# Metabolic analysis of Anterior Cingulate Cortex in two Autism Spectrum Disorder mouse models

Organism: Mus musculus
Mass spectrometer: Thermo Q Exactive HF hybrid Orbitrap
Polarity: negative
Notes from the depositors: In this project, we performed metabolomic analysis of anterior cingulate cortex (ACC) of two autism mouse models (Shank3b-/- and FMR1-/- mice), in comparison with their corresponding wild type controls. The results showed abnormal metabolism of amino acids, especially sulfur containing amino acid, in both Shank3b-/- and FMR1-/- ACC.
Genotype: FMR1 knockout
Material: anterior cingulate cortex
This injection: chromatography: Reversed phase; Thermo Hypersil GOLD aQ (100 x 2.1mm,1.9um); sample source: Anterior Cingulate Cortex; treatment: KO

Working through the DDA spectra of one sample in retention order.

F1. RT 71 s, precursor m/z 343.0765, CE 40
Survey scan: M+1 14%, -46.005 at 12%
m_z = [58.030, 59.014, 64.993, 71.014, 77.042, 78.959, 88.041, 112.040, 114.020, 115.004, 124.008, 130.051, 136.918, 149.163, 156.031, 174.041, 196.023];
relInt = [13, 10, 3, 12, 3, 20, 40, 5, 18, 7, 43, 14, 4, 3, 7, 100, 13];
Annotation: Ion formula C11H16N2NaO9-; adduct and structure open. Class: Carboxylic acids and derivatives. Another ion of the same compound would help confirm this. Confidence 0.98.

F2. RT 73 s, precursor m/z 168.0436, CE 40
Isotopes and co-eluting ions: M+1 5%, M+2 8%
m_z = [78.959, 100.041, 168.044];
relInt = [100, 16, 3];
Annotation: Ion C4H11NO4P-, likely [M-H]- of C4H12NO4P; structure open. Confidence 0.99.
Structure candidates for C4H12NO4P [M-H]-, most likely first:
Demanyl phosphate, CN(C)CCOP(=O)(O)O (0.45)
2-(ethylamino)ethyl dihydrogen phosphate, CCNCCOP(=O)(O)O (0.06)
(2-amino-2-methylpropyl) dihydrogen phosphate, CC(C)(N)COP(=O)(O)O (0.04)
other (0.45)

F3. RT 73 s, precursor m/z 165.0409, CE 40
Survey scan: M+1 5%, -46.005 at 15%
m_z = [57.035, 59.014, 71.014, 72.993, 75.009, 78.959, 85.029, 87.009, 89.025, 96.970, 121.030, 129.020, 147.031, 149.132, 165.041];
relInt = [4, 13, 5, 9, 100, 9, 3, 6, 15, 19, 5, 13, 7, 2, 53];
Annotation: Ion formula C5H9O6-; adduct and structure open. Class: Organooxygen compounds. Confidence 1.00.

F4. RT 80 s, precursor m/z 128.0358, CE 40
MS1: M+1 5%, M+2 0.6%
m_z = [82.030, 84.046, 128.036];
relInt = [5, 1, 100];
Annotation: Ion formula C5H6NO3-; adduct and structure open. Confidence 1.00.

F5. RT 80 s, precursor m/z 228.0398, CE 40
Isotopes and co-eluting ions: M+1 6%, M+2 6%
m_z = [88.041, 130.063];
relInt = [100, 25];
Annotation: Ion formula C4H11N3O6P-; adduct and structure open. Another ion of the same compound would help confirm this. Confidence 0.93.

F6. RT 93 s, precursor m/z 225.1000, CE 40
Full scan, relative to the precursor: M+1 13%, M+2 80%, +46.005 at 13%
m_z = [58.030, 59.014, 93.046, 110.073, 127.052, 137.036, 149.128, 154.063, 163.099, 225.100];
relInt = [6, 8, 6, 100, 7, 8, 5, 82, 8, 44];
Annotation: Neutral formula C9H14N4O3 ([M-H]-); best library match Carnosine, SMILES O=C(O)C(Cc1cnc[nH]1)NC(=O)CCN. A positional isomer or stereoisomer could give the same spectrum.

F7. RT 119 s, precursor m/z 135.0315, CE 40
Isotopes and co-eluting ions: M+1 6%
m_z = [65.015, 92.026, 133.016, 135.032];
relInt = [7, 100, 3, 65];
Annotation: Ion formula C5H3N4O-; adduct and structure open. Class: Imidazopyrimidines. Confidence 1.00.

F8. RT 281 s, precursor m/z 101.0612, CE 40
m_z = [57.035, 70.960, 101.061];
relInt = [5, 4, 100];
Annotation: Ion C5H9O2-, likely [M-H]- of C5H10O2; structure open. Confidence 0.91.
Structure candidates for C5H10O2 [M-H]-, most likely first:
isovalerate, CC(C)CC(=O)O (0.07)
2-methylbutanoate, CCC(C)C(=O)O (0.05)
Pivalic acid, CC(C)(C)C(=O)O (0.04)
other (0.84)

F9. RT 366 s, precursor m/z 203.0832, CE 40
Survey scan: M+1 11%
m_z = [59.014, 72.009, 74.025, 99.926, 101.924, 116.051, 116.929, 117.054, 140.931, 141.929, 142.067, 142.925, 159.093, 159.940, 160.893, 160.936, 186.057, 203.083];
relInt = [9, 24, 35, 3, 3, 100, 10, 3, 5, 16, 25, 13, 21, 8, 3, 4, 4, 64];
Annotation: Formula C11H12N2O2, ion [M-H]-. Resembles Tryptophan (c12ccccc1[nH]cc2CC(N)C(=O)O) but not peak for peak; possibly an isomer.

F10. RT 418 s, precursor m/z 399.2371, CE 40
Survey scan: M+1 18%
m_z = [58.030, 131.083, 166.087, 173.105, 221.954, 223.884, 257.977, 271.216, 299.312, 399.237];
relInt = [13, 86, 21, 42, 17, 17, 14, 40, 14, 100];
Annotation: Ion C17H31N6O5-, likely [M-H]- of C17H32N6O5; structure open. Confidence 0.91.

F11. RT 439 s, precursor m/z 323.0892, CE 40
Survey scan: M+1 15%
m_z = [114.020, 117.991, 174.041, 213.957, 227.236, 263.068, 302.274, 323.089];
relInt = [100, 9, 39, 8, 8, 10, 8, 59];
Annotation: Formula only (level 4): C14H16N2O7, [M-H]-.

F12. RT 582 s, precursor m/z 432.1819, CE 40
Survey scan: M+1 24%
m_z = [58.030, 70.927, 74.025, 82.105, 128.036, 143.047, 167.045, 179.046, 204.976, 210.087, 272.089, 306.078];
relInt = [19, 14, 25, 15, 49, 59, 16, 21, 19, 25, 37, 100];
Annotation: Ion C18H30N3O7S-, likely [M-H]- of C18H31N3O7S; structure open. Confidence 0.93.
Structure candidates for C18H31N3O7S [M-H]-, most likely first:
CCCCCC(CC=O)SCC(NC(=O)CCC(N)C(=O)O)C(=O)NCC(=O)O (0.19)
other (0.81)

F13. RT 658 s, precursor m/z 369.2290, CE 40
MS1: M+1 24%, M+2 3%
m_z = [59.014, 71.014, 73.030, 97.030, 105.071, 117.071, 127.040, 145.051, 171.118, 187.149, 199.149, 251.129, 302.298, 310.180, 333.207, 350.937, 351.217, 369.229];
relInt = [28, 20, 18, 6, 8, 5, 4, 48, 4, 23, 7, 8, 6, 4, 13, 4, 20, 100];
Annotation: Ion C20H33O6-, likely [M-H]- of C20H34O6; structure open. Class: Fatty Acyls. Confidence 0.97.

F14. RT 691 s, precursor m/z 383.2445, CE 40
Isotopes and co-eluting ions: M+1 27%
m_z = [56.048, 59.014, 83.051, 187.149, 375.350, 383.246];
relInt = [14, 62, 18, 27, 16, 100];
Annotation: Ion formula C21H35O6-; adduct and structure open. Confidence 0.92.

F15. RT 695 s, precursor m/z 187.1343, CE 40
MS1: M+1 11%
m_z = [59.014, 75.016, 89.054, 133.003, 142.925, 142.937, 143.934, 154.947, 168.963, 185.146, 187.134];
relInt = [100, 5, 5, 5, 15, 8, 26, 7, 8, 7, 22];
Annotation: Ion formula C10H19O3-; adduct and structure open. Confidence 0.99.

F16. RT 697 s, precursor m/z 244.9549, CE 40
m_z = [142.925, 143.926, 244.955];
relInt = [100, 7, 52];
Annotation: Ion C5H5BrF3N2O-; neutral C5H6BrF3N2O, RDBE 2; structure open.

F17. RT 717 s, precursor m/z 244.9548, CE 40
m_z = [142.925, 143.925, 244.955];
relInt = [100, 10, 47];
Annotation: No annotation.

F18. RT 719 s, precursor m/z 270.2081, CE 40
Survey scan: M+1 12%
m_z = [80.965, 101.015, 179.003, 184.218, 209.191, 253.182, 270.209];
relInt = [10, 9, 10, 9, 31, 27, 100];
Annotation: Ion formula C15H28NO3-; adduct and structure open. Confidence 0.93.

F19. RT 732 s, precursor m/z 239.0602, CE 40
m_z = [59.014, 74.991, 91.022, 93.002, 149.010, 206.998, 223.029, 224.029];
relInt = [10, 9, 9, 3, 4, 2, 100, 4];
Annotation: Formula C8H16O6S ([M-H]-), rings plus double bonds: 1. No structure assigned.

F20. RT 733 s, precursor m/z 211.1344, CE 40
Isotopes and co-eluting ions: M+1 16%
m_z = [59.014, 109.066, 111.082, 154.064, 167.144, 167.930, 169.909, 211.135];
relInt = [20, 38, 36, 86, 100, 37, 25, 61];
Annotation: Ion C12H19O3-, likely [M-H]- of C12H20O3; structure open. Confidence 0.99.
Structure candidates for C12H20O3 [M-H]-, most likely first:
3,3-dibutyloxolane-2,5-dione, CCCCC1(CCCC)CC(=O)OC1=O (0.09)
3,4-ditert-butyloxolane-2,5-dione, CC(C)(C)C1C(=O)OC(=O)C1C(C)(C)C (0.06)
3,3-bis(2-methylpropyl)oxolane-2,5-dione, CC(C)CC1(CC(C)C)CC(=O)OC1=O (0.05)
other (0.80)
